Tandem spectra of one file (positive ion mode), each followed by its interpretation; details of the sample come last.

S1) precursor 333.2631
55.055 [7] "C4H7+"
67.055 [40] "C5H7+"
69.070 [18] "C5H9+"
71.049 [7]
79.054 [9] "C6H7+"
81.070 [69] "C6H9+"
83.086 [15] "C6H11+"
85.065 [7]
93.070 [16] "C7H9+"
95.085 [79] "C7H11+"
97.101 [12] "C7H13+"
105.070 [8] "C8H9+"
107.085 [16] "C8H11+"
109.101 [53] "C8H13+"
119.085 [10] "C9H11+"
121.101 [25]
123.117 [31] "C9H15+"
131.085 [8] "C10H11+"
133.101 [13]
135.117 [22] "C10H15+"
137.132 [13] "C10H17+"
145.101 [7] "C11H13+"
147.117 [15] "C11H15+"
149.132 [10] "C11H17+"
159.117 [7] "C12H15+"
161.132 [15] "C12H17+"
163.148 [6] "C12H19+"
165.127 [7]
173.132 [10] "C13H17+"
187.148 [6]
243.211 [15] "C18H27+"
261.221 [35] "C18H29O+"
262.224 [8]
279.231 [100] "C18H31O2+"
280.235 [21]
297.242 [10] "C18H33O3+"
Best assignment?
Level 3: related to the [M+H]+ ion of 13,14-dihydro Prostaglandin F1-alpha, CCCCCC(O)CCC1C(O)CC(O)C1CCCCCCC(=O)O, with -C2H2 (-26.0157 Da). Ion C18H37O5+, neutral C18H36O5. Likely change: C2H2 fewer. The link is tentative. Elutes at 225 s.

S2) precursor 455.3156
67.055 [28] "C5H7+"
81.070 [77] "C6H9+"
93.070 [48] "C7H9+"
95.086 [100] "C7H11+"
105.070 [33] "C8H9+"
107.086 [77] "C8H11+"
109.101 [61] "C8H13+"
119.086 [60] "C9H11+"
121.101 [66]
123.080 [21] "C8H11O+"
123.117 [22] "C9H15+"
131.085 [31] "C10H11+"
133.101 [57]
135.117 [28] "C10H15+"
145.101 [73] "C11H13+"
147.117 [55] "C11H15+"
149.096 [40] "C10H13O+"
149.132 [39] "C11H17+"
157.101 [44] "C12H13+"
159.117 [85] "C12H15+"
161.133 [52] "C12H17+"
163.148 [34] "C12H19+"
171.117 [37] "C13H15+"
173.133 [66] "C13H17+"
175.148 [48] "C13H19+"
185.133 [40] "C14H17+"
187.148 [54] "C14H19+"
189.164 [25] "C14H21+"
199.149 [33] "C15H19+"
201.164 [32] "C15H21+"
203.143 [21] "C14H19O+"
213.163 [23] "C16H21+"
217.158 [23] "C15H21O+"
413.268 [29] "C26H37O4+"
437.304 [39] "C29H41O3+"
447.347 [22]
What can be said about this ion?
The ion is C29H43O4+. Confidence 1.00. Elutes at 227 s.

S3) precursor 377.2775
67.055 [15] "C5H7+"
69.070 [8] "C5H9+"
70.065 [10] "C4H8N+"
72.081 [70] "C4H10N+"
79.054 [15] "C6H7+"
81.070 [18] "C6H9+"
93.070 [18] "C7H9+"
95.085 [16] "C7H11+"
105.070 [8] "C8H9+"
107.085 [19] "C8H11+"
109.101 [16] "C8H13+"
121.101 [26]
133.101 [8]
145.101 [8] "C11H13+"
147.080 [16] "C10H11O+"
147.117 [7] "C11H15+"
151.075 [8] "C9H11O2+"
159.117 [12] "C12H15+"
175.075 [9] "C11H11O2+"
183.117 [7] "C14H15+"
201.091 [11] "C13H13O2+"
215.107 [10]
225.164 [12]
243.174 [18] "C17H23O+"
253.158 [14]
263.091 [23]
271.168 [15]
278.114 [24]
288.195 [10] "C18H26NO2+"
341.248 [16]
342.243 [47] "C22H32NO2+"
343.246 [9]
359.221 [9]
359.269 [100] "C22H35N2O2+"
360.272 [30]
377.280 [35] "precursor"
Which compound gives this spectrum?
C22H37N2O3+; most likely C22H36N2O3 as [M+H]+. No structure assigned. Confidence 0.94. Elutes at 220 s.

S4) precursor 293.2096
55.055 [16] "C4H7+"
67.055 [38] "C5H7+"
69.070 [23] "C5H9+"
71.049 [12] "C4H7O+"
79.054 [28] "C6H7+"
81.070 [60] "C6H9+"
83.086 [17] "C6H11+"
91.054 [20] "C7H7+"
93.070 [36] "C7H9+"
95.049 [12] "C6H7O+"
95.085 [45] "C7H11+"
97.065 [10] "C6H9O+"
97.101 [13] "C7H13+"
105.070 [17] "C8H9+"
107.085 [34] "C8H11+"
109.101 [32] "C8H13+"
119.085 [20] "C9H11+"
121.101 [42]
131.086 [21] "C10H11+"
133.101 [27]
135.117 [15] "C10H15+"
145.101 [22] "C11H13+"
147.117 [19] "C11H15+"
149.096 [20] "C10H13O+"
151.112 [19] "C10H15O+"
153.091 [15] "C9H13O2+"
159.117 [16] "C12H15+"
163.111 [12] "C11H15O+"
167.107 [13] "C10H15O2+"
223.117 [20]
232.121 [15]
239.178 [11] "C18H23+"
247.205 [11] "C17H27O+"
275.200 [63] "C18H27O2+"
276.203 [16]
293.210 [100] "precursor"
What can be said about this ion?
The ion is C18H29O3+. Class: Fatty Acyls. Confidence 1.00. Elutes at 219 s.

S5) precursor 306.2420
55.055 [1] "C4H7+"
57.070 [1] "C4H9+"
67.055 [1]
69.070 [2] "C5H9+"
80.050 [24] "C5H6N+"
81.053 [1]
81.070 [2] "C6H9+"
83.086 [2] "C6H11+"
85.065 [1]
93.070 [1] "C7H9+"
95.086 [2] "C7H11+"
97.065 [1] "C6H9O+"
97.101 [1] "C7H13+"
105.070 [1]
107.086 [1] "C8H11+"
109.065 [1]
109.101 [1] "C8H13+"
111.080 [1]
121.101 [2]
123.117 [1]
133.101 [1]
135.117 [1] "C10H15+"
144.080 [1]
145.101 [1]
147.044 [7] "C9H7O2+"
147.117 [1]
149.132 [1]
161.133 [1]
175.148 [1]
180.102 [2] "C10H14NO2+"
233.131 [1]
289.141 [1]
289.179 [1]
306.242 [100] "precursor"
Which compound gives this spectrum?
The ion is C19H32NO2+. Confidence 0.98. Elutes at 228 s.

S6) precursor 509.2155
67.055 [2]
81.070 [7] "C6H9+"
84.081 [4]
93.070 [5] "C7H9+"
95.086 [8] "C7H11+"
100.076 [29]
105.070 [4] "C8H9+"
107.086 [8] "C8H11+"
109.101 [8] "C8H13+"
111.081 [2]
118.086 [7]
119.086 [7] "C9H11+"
121.101 [6]
123.080 [2]
125.096 [2]
133.101 [5]
135.117 [4] "C10H15+"
145.101 [8] "C11H13+"
147.117 [6] "C11H15+"
149.132 [5] "C11H17+"
157.101 [5] "C12H13+"
159.117 [8] "C12H15+"
161.132 [5] "C12H17+"
173.117 [4]
173.132 [6] "C13H17+"
175.148 [4]
184.074 [8]
185.132 [4] "C14H17+"
187.148 [4] "C14H19+"
199.149 [4] "C15H19+"
267.175 [2]
411.250 [100] "C24H36NaO4+"
412.254 [32]
429.261 [55] "C24H38NaO5+"
430.264 [16]
472.341 [5]
Annotation?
C24H38NaO8S+; most likely C24H38O8S as [M+Na]+. No structure assigned. Class: Steroids and steroid derivatives. Confidence 0.94. Elutes at 218 s.
Ranked candidates for C24H38O8S [M+Na]+: CC(CCC(=O)O)C1CCC2C3C(OS(=O)(=O)O)CC4CC(=O)CCC4(C)C3CC(O)C12C, p=0.07 | CC(CCC(=O)O)C1CCC2C3C(O)CC4CC(OS(=O)(=O)O)CCC4(C)C3CC(=O)C12C (in silico), p=0.04 | something else, p=0.89

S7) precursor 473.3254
81.070 [62] "C6H9+"
93.070 [50] "C7H9+"
95.086 [100] "C7H11+"
105.070 [48] "C8H9+"
107.086 [71] "C8H11+"
109.101 [65] "C8H13+"
119.086 [83] "C9H11+"
121.101 [67]
123.117 [25]
131.085 [33] "C10H11+"
133.101 [75]
135.117 [46] "C10H15+"
140.068 [81]
145.101 [66] "C11H13+"
147.117 [55] "C11H15+"
149.096 [31] "C10H13O+"
149.133 [39] "C11H17+"
157.101 [31] "C12H13+"
159.117 [86] "C12H15+"
161.133 [60] "C12H17+"
163.148 [43] "C12H19+"
171.117 [34] "C13H15+"
173.133 [70] "C13H17+"
175.148 [75] "C13H19+"
185.132 [53]
187.148 [87] "C14H19+"
189.127 [30] "C13H17O+"
189.164 [46] "C14H21+"
191.142 [29] "C13H19O+"
199.148 [31] "C15H19+"
201.164 [45] "C15H21+"
203.143 [42] "C14H19O+"
409.312 [26] "C28H41O2+"
437.308 [25]
455.319 [32]
473.325 [54] "precursor"
Best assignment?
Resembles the [M+H-H2O]+ spectrum of Asiatic Acid (CC1CCC2(C(=O)O)CCC3(C)C(=CCC4C5(C)CC(O)C(O)C(C)(CO)C5CCC43C)C2C1C, m/z 471.3469); the precursor differs by +O -CH2. Ion formula C29H45O5+. The formula is firmer than the structure. Elutes at 225 s.

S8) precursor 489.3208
81.070 [20] "C6H9+"
93.070 [15] "C7H9+"
95.085 [31] "C7H11+"
105.070 [21] "C8H9+"
107.086 [23] "C8H11+"
109.101 [17] "C8H13+"
119.085 [30] "C9H11+"
121.101 [19]
131.085 [22] "C10H11+"
133.101 [26]
135.116 [13] "C10H15+"
145.101 [41] "C11H13+"
147.117 [26] "C11H15+"
149.133 [21] "C11H17+"
157.101 [15] "C12H13+"
159.117 [30] "C12H15+"
161.132 [19] "C12H17+"
163.148 [18] "C12H19+"
171.117 [14] "C13H15+"
173.133 [48] "C13H17+"
175.148 [100] "C13H19+"
176.152 [15]
185.133 [13] "C14H17+"
187.148 [22] "C14H19+"
189.164 [10] "C14H21+"
191.143 [11] "C13H19O+"
193.159 [61] "C13H21O+"
197.132 [11] "C15H17+"
199.148 [20] "C15H19+"
201.164 [13] "C15H21+"
213.164 [9] "C16H21+"
301.179 [11] "C19H25O3+"
355.264 [10] "C24H35O2+"
357.280 [15] "C24H37O2+"
453.299 [14] "C29H41O4+"
489.318 [10] "precursor"
What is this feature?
The ion is C29H45O6+. Confidence 0.96. Elutes at 220 s.
Ranked candidates for C29H44O6 [M+H]+: CC1(C)CCC2(C(=O)O)CCC3=C(CCC4C3(C)CCC3C4(C)CC(O)C(O)C3(C)C(=O)O)C2C1, p=0.21 | something else, p=0.79

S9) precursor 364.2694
67.055 [6] "C5H7+"
79.054 [4]
81.070 [12] "C6H9+"
83.086 [4]
91.054 [4]
93.070 [5] "C7H9+"
95.086 [11] "C7H11+"
107.086 [6] "C8H11+"
109.101 [9] "C8H13+"
119.085 [5] "C9H11+"
121.101 [10]
123.117 [4] "C9H15+"
131.085 [4] "C10H11+"
133.101 [8]
135.117 [5] "C10H15+"
145.101 [6] "C11H13+"
145.134 [4]
147.117 [7] "C11H15+"
149.096 [5] "C10H13O+"
153.091 [8] "C9H13O2+"
159.117 [5] "C12H15+"
167.107 [7] "C10H15O2+"
173.117 [5] "C9H17O3+"
177.055 [4]
177.127 [4]
219.174 [6] "C15H23O+"
239.179 [6]
247.205 [3]
257.190 [10]
265.216 [7] "C17H29O2+"
275.200 [57] "C18H27O2+"
276.204 [13]
293.210 [100] "C18H29O3+"
294.214 [20]
311.221 [27] "C18H31O4+"
312.224 [7]
Identity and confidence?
C18H38NO6+; most likely C18H34O6 as [M+NH4]+. No structure assigned. Class: Fatty Acyls. Confidence 0.97. Elutes at 221 s.
Ranked candidates for C18H34O6 [M+NH4]+: Phloionic acid, O=C(O)CCCCCCCC(O)C(O)CCCCCCCC(=O)O, p=0.46 | something else, p=0.54

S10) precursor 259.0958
119.049 [4] "C8H7O+"
121.065 [51] "C8H9O+"
122.068 [4]
137.060 [12] "C8H9O2+"
149.060 [100] "C9H9O2+"
150.063 [11]
165.055 [20] "C9H9O3+"
166.058 [2]
213.091 [6] "C14H13O2+"
241.086 [3]
259.096 [8] "precursor"
Annotation?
[M+H]+ of C15H14O4: O-Desmethylangolensin, CC(C(=O)c1ccc(O)cc1O)c1ccc(O)cc1. Class: Stilbenes. Confidence 0.97. Elutes at 230 s.
Ranked candidates for C15H14O4 [M+H]+: O-Desmethylangolensin, CC(C(=O)c1ccc(O)cc1O)c1ccc(O)cc1, p=0.97 | something else, p=0.03

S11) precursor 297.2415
55.055 [9] "C4H7+"
67.055 [39] "C5H7+"
69.070 [18] "C5H9+"
71.049 [8] "C4H7O+"
79.054 [9] "C6H7+"
81.070 [67] "C6H9+"
83.086 [12] "C6H11+"
85.065 [7] "C5H9O+"
93.070 [18] "C7H9+"
95.086 [68] "C7H11+"
97.101 [14] "C7H13+"
105.070 [8] "C8H9+"
107.085 [19] "C8H11+"
109.101 [48] "C8H13+"
119.086 [8] "C9H11+"
121.101 [24]
123.117 [26] "C9H15+"
131.086 [9] "C10H11+"
133.101 [11]
135.117 [22] "C10H15+"
137.132 [14] "C10H17+"
139.112 [7] "C9H15O+"
145.101 [12] "C11H13+"
147.117 [15] "C11H15+"
149.132 [12] "C11H17+"
159.117 [7] "C12H15+"
161.133 [14] "C12H17+"
173.132 [8]
187.148 [7]
243.211 [13] "C18H27+"
261.221 [34] "C18H29O+"
262.226 [7]
279.142 [10]
279.231 [100] "C18H31O2+"
280.235 [22]
297.241 [13] "precursor"
Annotation?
The ion is C18H33O3+. Confidence 1.00. Elutes at 226 s.

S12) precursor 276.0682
81.070 [4] "C6H9+"
93.070 [5] "C7H9+"
95.086 [9]
104.017 [4]
105.070 [4]
107.085 [5] "C8H11+"
109.101 [3]
119.086 [3]
121.101 [9]
129.070 [4]
133.101 [5]
173.060 [7] "C11H9O2+"
184.052 [6]
186.068 [6]
189.036 [7] "C11H9OS+"
199.021 [8] "C12H7OS+"
200.029 [74] "C12H8OS+•"
201.033 [16]
202.008 [15] "C11H6O2S+•"
202.032 [26] "C11H8NOS+"
202.086 [3]
203.013 [4]
203.035 [4]
216.024 [20] "C12H8O2S+•"
216.048 [24] "C12H10NOS+"
217.032 [100] "C12H9O2S+"
218.038 [27]
219.045 [3]
231.047 [90] "C13H11O2S+"
232.050 [15]
243.034 [6]
244.042 [65] "C13H10NO2S+"
245.046 [13]
259.042 [36] "C14H11O3S+"
260.045 [5]
276.068 [52] "precursor"
What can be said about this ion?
The ion is C14H14NO3S+. Confidence 0.90. Elutes at 218 s.

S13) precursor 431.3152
81.070 [12] "C6H9+"
93.070 [10] "C7H9+"
95.086 [20] "C7H11+"
105.070 [9] "C8H9+"
107.086 [13] "C8H11+"
109.101 [10] "C8H13+"
119.085 [12] "C9H11+"
121.101 [11]
131.085 [7] "C10H11+"
133.101 [11]
135.117 [9] "C10H15+"
145.101 [17] "C11H13+"
146.027 [7]
147.117 [14] "C11H15+"
149.133 [5] "C11H17+"
157.101 [7] "C12H13+"
159.117 [23] "C12H15+"
161.132 [12] "C12H17+"
171.117 [9] "C13H15+"
173.132 [10] "C13H17+"
185.132 [7] "C14H17+"
187.148 [7] "C14H19+"
199.148 [12] "C15H19+"
201.127 [11] "C14H17O+"
201.164 [6] "C15H21+"
213.164 [16] "C16H21+"
215.179 [7] "C16H23+"
227.179 [13] "C17H23+"
241.195 [11] "C18H25+"
253.196 [7] "C19H25+"
255.210 [12] "C19H27+"
355.263 [13] "C24H35O2+"
395.294 [7] "C27H39O2+"
413.305 [100] "C27H41O3+"
414.308 [35]
431.322 [9]
Identity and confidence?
CC(CCCC(CO)C(=O)O)C1CCC2C3C(O)CC4CC(O)CCC4(C)C3CC(O)C12C or a close isomer (C27H46O6, [M+H-2H2O]+). Class: Steroids and steroid derivatives. Confidence 0.91. Elutes at 229 s.
Ranked candidates for C27H46O6 [M+H-2H2O]+: CC(CCCC(CO)C(=O)O)C1CCC2C3C(O)CC4CC(O)CCC4(C)C3CC(O)C12C, p=0.32 | CC(CCC(O)C(C)C(=O)O)C1CCC2C3C(O)CC4CC(O)CCC4(C)C3CC(O)C12C, p=0.07 | CC(CC(O)CC(C)C1CCC2C3C(O)CC4CC(O)CCC4(C)C3CC(O)C12C)C(=O)O, p=0.04 | something else, p=0.57

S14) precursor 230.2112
55.055 [22] "C4H7+"
57.070 [23] "C4H9+"
67.055 [11] "C5H7+"
69.070 [55] "C5H9+"
71.086 [20] "C5H11+"
81.070 [36] "C6H9+"
83.086 [50] "C6H11+"
85.065 [8] "C5H9O+"
85.101 [9] "C6H13+"
93.070 [21] "C7H9+"
95.086 [51] "C7H11+"
97.065 [26] "C6H9O+"
97.101 [57] "C7H13+"
100.076 [9] "C5H10NO+"
107.085 [29] "C8H11+"
109.101 [21] "C8H13+"
111.080 [25] "C7H11O+"
111.117 [18] "C8H15+"
114.091 [8] "C6H12NO+"
115.075 [8] "C6H11O2+"
121.101 [49]
123.117 [9] "C9H15+"
125.096 [21] "C8H13O+"
135.117 [33] "C10H15+"
139.112 [21]
149.132 [28] "C11H17+"
153.127 [8] "C10H17O+"
167.143 [24] "C11H19O+"
177.164 [100] "C13H21+"
178.167 [16]
185.153 [9] "C11H21O2+"
195.174 [56] "C13H23O+"
196.178 [10]
212.201 [30] "C13H26NO+"
213.185 [7] "C13H25O2+"
230.211 [14] "precursor"
Best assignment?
The ion is C13H28NO2+. Confidence 0.99. Elutes at 229 s.

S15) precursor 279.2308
55.055 [10] "C4H7+"
67.055 [56] "C5H7+"
69.070 [21] "C5H9+"
71.049 [7] "C4H7O+"
79.054 [12] "C6H7+"
81.070 [87] "C6H9+"
82.073 [7]
83.086 [13] "C6H11+"
85.065 [7] "C5H9O+"
91.054 [8] "C7H7+"
93.070 [21] "C7H9+"
95.086 [81] "C7H11+"
96.089 [7]
97.065 [7] "C6H9O+"
97.101 [8] "C7H13+"
105.070 [10] "C8H9+"
107.086 [22] "C8H11+"
109.101 [48] "C8H13+"
119.086 [11] "C9H11+"
121.101 [28]
123.117 [25] "C9H15+"
131.085 [8] "C10H11+"
133.101 [13]
135.117 [24] "C10H15+"
137.133 [13] "C10H17+"
145.101 [9] "C11H13+"
147.117 [17] "C11H15+"
149.132 [11] "C11H17+"
159.117 [8]
161.133 [12] "C12H17+"
173.133 [8]
187.148 [6]
243.211 [13] "C18H27+"
261.221 [34] "C18H29O+"
262.225 [7]
279.231 [100] "precursor"
What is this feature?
The ion is C18H31O2+. Class: Fatty Acyls. Confidence 1.00. Elutes at 225 s.

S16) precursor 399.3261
67.055 [17] "C5H7+"
69.070 [19] "C5H9+"
71.086 [17] "C5H11+"
81.070 [36] "C6H9+"
93.070 [24] "C7H9+"
95.085 [44] "C7H11+"
105.070 [22] "C8H9+"
107.086 [31] "C8H11+"
109.101 [58] "C8H13+"
119.086 [26] "C9H11+"
121.101 [34]
123.117 [18] "C9H15+"
126.022 [17]
127.112 [43] "C8H15O+"
133.101 [28]
135.117 [31] "C10H15+"
145.101 [31] "C11H13+"
147.117 [21] "C11H15+"
149.060 [32] "C9H9O2+"
159.117 [34] "C12H15+"
161.132 [19] "C12H17+"
163.075 [18] "C10H11O2+"
173.133 [24] "C13H17+"
185.133 [18] "C14H17+"
197.132 [17] "C15H17+"
201.164 [20] "C15H21+"
213.164 [21] "C16H21+"
227.180 [18] "C17H23+"
317.209 [25]
321.188 [57]
322.190 [22]
363.199 [19]
363.306 [28] "C27H39+"
381.316 [100] "C27H41O+"
382.319 [27]
399.326 [52] "precursor"
Annotation?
The ion is C27H43O2+. Class: Steroids and steroid derivatives. Confidence 0.99. Elutes at 227 s.
Ranked candidates for C27H42O2 [M+H]+: CC(C)C(=O)CCC(C)C1=CCC2C3CC=C4CC(O)CCC4(C)C3CCC12C, p=0.22 | CC(C)C(=O)CCC(C)C1CCC2C3=CC=C4CCCC(O)C4(C)C3CCC21C, p=0.08 | C=C1CCC(O)CC1=CC=C1CCCC2(C)C1CCC2C(C)CCC(=O)C(C)C, p=0.07 | something else, p=0.63

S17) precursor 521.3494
81.070 [49] "C6H9+"
93.070 [36] "C7H9+"
95.086 [66] "C7H11+"
97.065 [26] "C6H9O+"
105.070 [47] "C8H9+"
107.086 [59] "C8H11+"
109.101 [45] "C8H13+"
119.086 [67] "C9H11+"
121.101 [38]
126.022 [47]
131.086 [35] "C10H11+"
133.101 [65]
135.117 [32] "C10H15+"
145.101 [76] "C11H13+"
147.117 [57] "C11H15+"
148.004 [69]
149.133 [27] "C11H17+"
157.101 [46] "C12H13+"
159.117 [100] "C12H15+"
161.133 [64] "C12H17+"
171.116 [45] "C13H15+"
173.133 [96] "C13H17+"
175.148 [49] "C13H19+"
185.132 [46] "C14H17+"
187.148 [56] "C14H19+"
191.143 [30] "C13H19O+"
199.148 [39] "C15H19+"
201.127 [25] "C14H17O+"
201.164 [27] "C15H21+"
203.143 [23] "C14H19O+"
211.148 [25] "C16H19+"
213.164 [32] "C16H21+"
215.143 [28] "C15H19O+"
219.138 [33] "C14H19O2+"
231.175 [23] "C16H23O+"
504.316 [23]
What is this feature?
Tentative composition C30H49O7+. This ion alone may not settle the call. Confidence 0.84. Elutes at 218 s.

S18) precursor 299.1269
105.070 [3] "C8H9+"
107.049 [78] "C7H7O+"
108.052 [5]
121.065 [4] "C8H9O+"
133.065 [100] "C9H9O+"
134.068 [10]
145.065 [9] "C10H9O+"
149.060 [9] "C9H9O2+"
159.081 [3] "C11H11O+"
180.011 [3]
235.111 [4] "C17H15O+"
245.096 [8] "C18H13O+"
263.106 [18] "C18H15O2+"
264.109 [4]
281.116 [10] "C18H17O3+"
282.120 [3]
299.127 [3] "precursor"
Best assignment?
C18H18O4, seen as [M+H]+. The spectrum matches Enterolactone, O=C1OCC(Cc2cccc(O)c2)C1Cc1cccc(O)c1 (MSI level 2). Elutes at 220 s.

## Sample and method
Sample origin: Mus musculus
Instrument: Q Exactive
Preparation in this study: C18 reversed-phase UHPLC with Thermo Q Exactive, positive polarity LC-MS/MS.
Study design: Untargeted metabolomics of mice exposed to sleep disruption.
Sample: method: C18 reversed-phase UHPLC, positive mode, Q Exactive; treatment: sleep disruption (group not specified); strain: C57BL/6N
Data set: ONR MouseStudy
